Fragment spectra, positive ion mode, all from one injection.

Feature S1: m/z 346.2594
313.1645 -- 43
312.2249 -- 32
311.2212 -- 100 [C18H31O4+]
293.2107 -- 68 [C18H29O3+]
275.2003 -- 48 [C18H27O2+]
211.1690 -- 95 [C13H23O2+]
193.1588 -- 65
175.1480 -- 33 [C13H19+]
155.1066 -- 41 [C9H15O2+]
127.1118 -- 44 [C8H15O+]
125.0962 -- 55 [C8H13O+]
123.0807 -- 36 [C8H11O+]
109.1014 -- 32 [C8H13+]
107.0871 -- 54
Identity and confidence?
Composition C18H36NO5+; not identified further. Observed at 3.4 min.

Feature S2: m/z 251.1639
251.1631 -- 98 [C15H23O3+ precursor]
233.1532 -- 47 [C15H21O2+]
175.1118 -- 44 [C12H15O+]
169.1222 -- 58 [C10H17O2+]
151.1116 -- 62 [C10H15O+]
133.1012 -- 89 [C10H13+]
125.0963 -- 43 [C8H13O+]
123.0806 -- 55 [C8H11O+]
111.0807 -- 45 [C7H11O+]
107.0859 -- 54 [C8H11+]
95.0860 -- 45 [C7H11+]
93.0703 -- 100 [C7H9+]
85.0653 -- 45 [C5H9O+]
81.0705 -- 42 [C6H9+]
Best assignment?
Composition C15H23O3+; not identified further. Observed at 3.7 min.

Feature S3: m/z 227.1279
227.1276 -- 100 [C12H19O4+ precursor]
181.1222 -- 17 [C11H17O2+]
164.1150 -- 12
163.1117 -- 79 [C11H15O+]
151.1117 -- 13 [C10H15O+]
145.1012 -- 24 [C11H13+]
135.1169 -- 52 [C10H15+]
121.1013 -- 18 [C9H13+]
119.0857 -- 12 [C9H11+]
109.1015 -- 24 [C8H13+]
107.0859 -- 22 [C8H11+]
95.0860 -- 28 [C7H11+]
93.0704 -- 23 [C7H9+]
81.0705 -- 14 [C6H9+]
Which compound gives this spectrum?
Composition C12H19O4+; not identified further. Observed at 3.4 min.

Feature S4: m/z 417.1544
387.1437 -- 9 [C21H23O7+]
330.1094 -- 20 [C18H18O6+•]
315.0859 -- 11 [C17H15O6+]
233.0845 -- 10
205.0858 -- 12 [C12H13O3+]
191.0702 -- 46 [C11H11O3+]
181.0521 -- 53
173.0596 -- 22 [C11H9O2+]
168.0761 -- 10
167.0702 -- 100 [C9H11O3+]
163.0754 -- 10 [C10H11O2+]
131.0494 -- 9 [C9H7O+]
125.0962 -- 9 [C8H13O+]
99.0445 -- 16 [C5H7O2+]
Best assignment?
Composition C22H25O8+; not identified further. Observed at 3.5 min.

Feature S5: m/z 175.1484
175.1481 -- 100 [C13H19+ precursor]
147.1168 -- 11 [C11H15+]
143.0723 -- 3
134.1045 -- 8
133.1012 -- 66 [C10H13+]
120.0889 -- 6
119.0857 -- 50 [C9H11+]
117.0388 -- 6
107.0859 -- 7 [C8H11+]
105.0702 -- 18 [C8H9+]
95.0860 -- 12 [C7H11+]
93.0703 -- 5 [C7H9+]
91.0547 -- 6 [C7H7+]
81.0704 -- 12 [C6H9+]
Best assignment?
Composition C13H19+; not identified further. Observed at 3.5 min.
Possible structures for C13H20O [M+H-H2O]+ (probability): 2,5,5-trimethyl-1,3,6,7-tetrahydronaphthalen-2-ol, CC1(O)CC=C2C(=CCCC2(C)C)C1 (0.12) | CC1=CC2=CC(O)CC(C)(C)C2CC1 (in silico) (0.03) | none of these (0.85)

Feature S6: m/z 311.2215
293.2105 -- 32 [C18H29O3+]
275.2001 -- 30 [C18H27O2+]
211.1690 -- 48 [C13H23O2+]
193.1586 -- 62 [C13H21O+]
189.1272 -- 38
175.1480 -- 36 [C13H19+]
155.1066 -- 44 [C9H15O2+]
127.1118 -- 62 [C8H15O+]
125.0962 -- 100 [C8H13O+]
123.0806 -- 34 [C8H11O+]
109.1015 -- 34 [C8H13+]
107.0858 -- 63 [C8H11+]
105.0702 -- 29 [C8H9+]
99.0445 -- 29 [C5H7O2+]
Which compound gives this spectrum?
Composition C18H31O4+; not identified further. Observed at 3.4 min.

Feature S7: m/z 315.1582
281.1743 -- 3
191.1065 -- 4
177.0909 -- 4
155.1066 -- 2
149.0597 -- 12
134.0682 -- 7
133.0648 -- 65 [C9H9O+]
121.0649 -- 3 [C8H9O+]
108.0528 -- 9
107.0495 -- 100 [C7H7O+]
105.0702 -- 4 [C8H9+]
105.0339 -- 2
99.0444 -- 3
Which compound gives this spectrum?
C19H22O4, [M+H]+: Platyphyllonol or an isomer (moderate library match). O=C(CCc1ccc(O)cc1)CC(O)CCc1ccc(O)cc1. Observed at 3.4 min.

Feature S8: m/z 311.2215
293.2156 -- 16
275.2000 -- 14 [C18H27O2+]
211.1689 -- 16 [C13H23O2+]
209.1169 -- 18 [C12H17O3+]
193.1585 -- 22 [C13H21O+]
189.1273 -- 16
155.1065 -- 20 [C9H15O2+]
151.0389 -- 29 [C8H7O3+]
127.1117 -- 24 [C8H15O+]
125.0962 -- 100 [C8H13O+]
123.0806 -- 18 [C8H11O+]
109.1015 -- 14 [C8H13+]
107.0858 -- 24 [C8H11+]
99.0444 -- 15 [C5H7O2+]
What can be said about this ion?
Composition C18H31O4+; not identified further. Observed at 3.5 min.

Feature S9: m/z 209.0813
177.0546 -- 25 [C10H9O3+]
163.1117 -- 44
153.0910 -- 31 [C9H13O2+]
149.0597 -- 100 [C9H9O2+]
145.1011 -- 27
135.1169 -- 42
133.1012 -- 19
121.0650 -- 48 [C8H9O+]
107.0859 -- 36 [C8H11+]
106.0417 -- 31 [C7H6O+•]
105.0339 -- 20 [C7H5O+]
99.0445 -- 24 [C5H7O2+]
95.0860 -- 37 [C7H11+]
93.0704 -- 40 [C7H9+]
What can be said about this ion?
Composition C11H13O4+; not identified further. Observed at 3.4 min.

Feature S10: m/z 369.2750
215.1754 -- 30 [C11H23N2O2+]
199.1522 -- 15
198.1489 -- 100 [C11H20NO2+]
197.1648 -- 57 [C11H21N2O+]
165.0907 -- 5 [C10H13O2+]
125.0962 -- 5 [C8H13O+]
123.0806 -- 7 [C8H11O+]
123.0441 -- 5 [C7H7O2+]
109.1014 -- 6 [C8H13+]
107.0859 -- 7 [C8H11+]
99.0445 -- 8 [C5H7O2+]
95.0859 -- 7 [C7H11+]
95.0496 -- 6 [C6H7O+]
81.0705 -- 6 [C6H9+]
Which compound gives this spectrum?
Formula only (level 4): C20H36N2O4, [M+H]+. Observed at 3.5 min.

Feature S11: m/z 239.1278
164.0785 -- 13
163.0751 -- 91 [C10H11O2+]
106.0370 -- 9
105.0337 -- 100 [C7H5O+]
95.0494 -- 2
What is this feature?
Ion C13H19O4+, likely [M+H]+ of C13H18O4; structure open. Observed at 3.7 min.
Possible structures for C13H18O4 [M+H]+ (probability): 1-(2-hydroxypropoxy)propan-2-yl benzoate, CC(O)COCC(C)OC(=O)c1ccccc1 (0.19) | 1-(1-hydroxypropan-2-yloxy)propan-2-yl benzoate, CC(CO)OCC(C)OC(=O)c1ccccc1 (0.09) | 2-(2-hydroxypropoxy)propyl benzoate, CC(O)COC(C)COC(=O)c1ccccc1 (0.08) | 3-(3-hydroxypropoxy)propyl benzoate, O=C(OCCCOCCCO)c1ccccc1 (0.06) | 2-(1-hydroxypropan-2-yloxy)propyl benzoate, CC(CO)OC(C)COC(=O)c1ccccc1 (0.04) | none of these (0.54)

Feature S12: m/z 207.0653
207.0651 -- 100 [C11H11O4+ precursor]
192.0415 -- 11 [C10H8O4+•]
179.0701 -- 34 [C10H11O3+]
177.0544 -- 21 [C10H9O3+]
164.0466 -- 28 [C9H8O3+•]
151.0752 -- 18 [C9H11O2+]
149.0596 -- 50 [C9H9O2+]
147.0440 -- 24 [C9H7O2+]
121.0650 -- 32 [C8H9O+]
119.0493 -- 22 [C8H7O+]
106.0416 -- 21 [C7H6O+•]
93.0703 -- 11 [C7H9+]
93.0339 -- 10 [C6H5O+]
91.0547 -- 16 [C7H7+]
Annotation?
Composition C11H11O4+; not identified further. Observed at 3.7 min.

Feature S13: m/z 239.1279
164.0786 -- 12
163.0753 -- 89 [C10H11O2+]
153.0910 -- 2
106.0371 -- 9
105.0338 -- 100 [C7H5O+]
95.0495 -- 4 [C6H7O+]
91.0547 -- 3
Best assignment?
Ion C13H19O4+, likely [M+H]+ of C13H18O4; structure open. Likely class: Benzene and substituted derivatives. Observed at 3.6 min.

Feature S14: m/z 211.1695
193.1586 -- 13 [C13H21O+]
175.1481 -- 61 [C13H19+]
149.0597 -- 26
141.0909 -- 24 [C8H13O2+]
136.1201 -- 14
135.1168 -- 100 [C10H15+]
133.1012 -- 46 [C10H13+]
119.0857 -- 24
107.0858 -- 24 [C8H11+]
105.0338 -- 16
99.0445 -- 95 [C5H7O2+]
95.0860 -- 21 [C7H11+]
93.0703 -- 17 [C7H9+]
81.0705 -- 12 [C6H9+]
Best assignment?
Composition C13H23O2+; not identified further. Observed at 3.5 min.

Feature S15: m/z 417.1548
417.1610 -- 20
387.1434 -- 11 [C21H23O7+]
383.2142 -- 9
233.0805 -- 11 [C13H13O4+]
213.1154 -- 10
191.0702 -- 33 [C11H11O3+]
181.0494 -- 54 [C9H9O4+]
173.0597 -- 20 [C11H9O2+]
168.0761 -- 12
167.0702 -- 100 [C9H11O3+]
125.0963 -- 13 [C8H13O+]
123.0808 -- 10 [C8H11O+]
99.0445 -- 47 [C5H7O2+]
81.0704 -- 9 [C6H9+]
What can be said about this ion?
Composition C22H25O8+; not identified further. Observed at 3.6 min.

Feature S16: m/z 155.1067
155.1065 -- 11 [C9H15O2+ precursor]
137.0960 -- 14 [C9H13O+]
127.1118 -- 11 [C8H15O+]
119.0857 -- 13 [C9H11+]
109.1015 -- 44 [C8H13+]
99.0808 -- 19 [C6H11O+]
99.0444 -- 8 [C5H7O2+]
96.0892 -- 10
95.0860 -- 100 [C7H11+]
95.0496 -- 9 [C6H7O+]
93.0703 -- 20 [C7H9+]
91.0547 -- 9 [C7H7+]
85.0289 -- 32 [C4H5O2+]
81.0704 -- 9 [C6H9+]
What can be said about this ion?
Composition C9H15O2+; not identified further. Observed at 3.5 min.

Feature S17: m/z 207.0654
207.0651 -- 100 [C11H11O4+ precursor]
192.0415 -- 13 [C10H8O4+•]
179.0701 -- 35 [C10H11O3+]
177.0546 -- 24 [C10H9O3+]
164.0467 -- 28 [C9H8O3+•]
151.0753 -- 20 [C9H11O2+]
149.0960 -- 19
149.0596 -- 54 [C9H9O2+]
147.0440 -- 27 [C9H7O2+]
121.0649 -- 42 [C8H9O+]
119.0494 -- 24 [C8H7O+]
106.0416 -- 25 [C7H6O+•]
93.0703 -- 15 [C7H9+]
91.0547 -- 20 [C7H7+]
Identity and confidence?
Composition C11H11O4+; not identified further. Observed at 3.6 min.
Possible structures (probability): 4-(hydroxymethyl)-5,7-dimethoxy-3H-2-benzofuran-1-one, COc1cc(OC)c2c(c1CO)COC2=O as [M+H-H2O]+ (0.07) | 5,7-dimethoxy-1-benzofuran-2-carbaldehyde, COc1cc(OC)c2oc(C=O)cc2c1 as [M+H]+ (0.04) | none of these (0.89)

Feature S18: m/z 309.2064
291.2003 -- 45
163.1116 -- 36 [C11H15O+]
149.0961 -- 56 [C10H13O+]
135.0823 -- 30
127.1118 -- 36 [C8H15O+]
125.0962 -- 100 [C8H13O+]
123.0806 -- 46 [C8H11O+]
109.0651 -- 32 [C7H9O+]
107.0871 -- 41
99.0445 -- 55 [C5H7O2+]
95.0860 -- 34 [C7H11+]
93.0704 -- 32 [C7H9+]
85.0290 -- 39 [C4H5O2+]
83.0497 -- 83 [C5H7O+]
Annotation?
Composition C18H29O4+; not identified further. Observed at 3.5 min.

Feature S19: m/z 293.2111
275.2048 -- 69
149.0980 -- 79
147.1167 -- 66 [C11H15+]
127.1117 -- 71 [C8H15O+]
127.0754 -- 66 [C7H11O2+]
125.0962 -- 73 [C8H13O+]
123.0805 -- 93 [C8H11O+]
119.0857 -- 74 [C9H11+]
109.0651 -- 85 [C7H9O+]
107.0858 -- 100 [C8H11+]
99.0444 -- 92 [C5H7O2+]
95.0860 -- 92 [C7H11+]
93.0703 -- 82 [C7H9+]
81.0704 -- 70 [C6H9+]
What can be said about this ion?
Composition C18H29O3+; not identified further. Observed at 3.7 min.

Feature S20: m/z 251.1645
251.1629 -- 48 [C15H23O3+ precursor]
233.1535 -- 42 [C15H21O2+]
175.1118 -- 43 [C12H15O+]
158.9964 -- 40
133.1012 -- 42 [C10H13+]
123.0821 -- 46
119.0859 -- 36 [C9H11+]
107.0859 -- 54 [C8H11+]
107.0495 -- 100 [C7H7O+]
105.0703 -- 38 [C8H9+]
99.0445 -- 38 [C5H7O2+]
95.0861 -- 38 [C7H11+]
93.0714 -- 48
85.0654 -- 57 [C5H9O+]
What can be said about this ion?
Ion C15H23O3+, likely [M+H]+ of C15H22O3; structure open. Observed at 3.4 min.
Possible structures for C15H22O3 [M+H]+ (probability): 2-cis,4-trans-xanthoxin, CC(C=CC12OC1(C)CC(O)CC2(C)C)=CC=O (0.39) | CC(C=CC12OC(CC1(C)C)CC2(C)O)=CC=O (0.05) | none of these (0.56)

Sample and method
Listed for the study as a whole: Homo sapiens, environmental samples
Acquired on: Orbitrap (Q-Exactive)
Preparation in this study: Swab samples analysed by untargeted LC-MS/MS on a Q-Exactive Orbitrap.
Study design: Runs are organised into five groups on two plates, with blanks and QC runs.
Material: swab
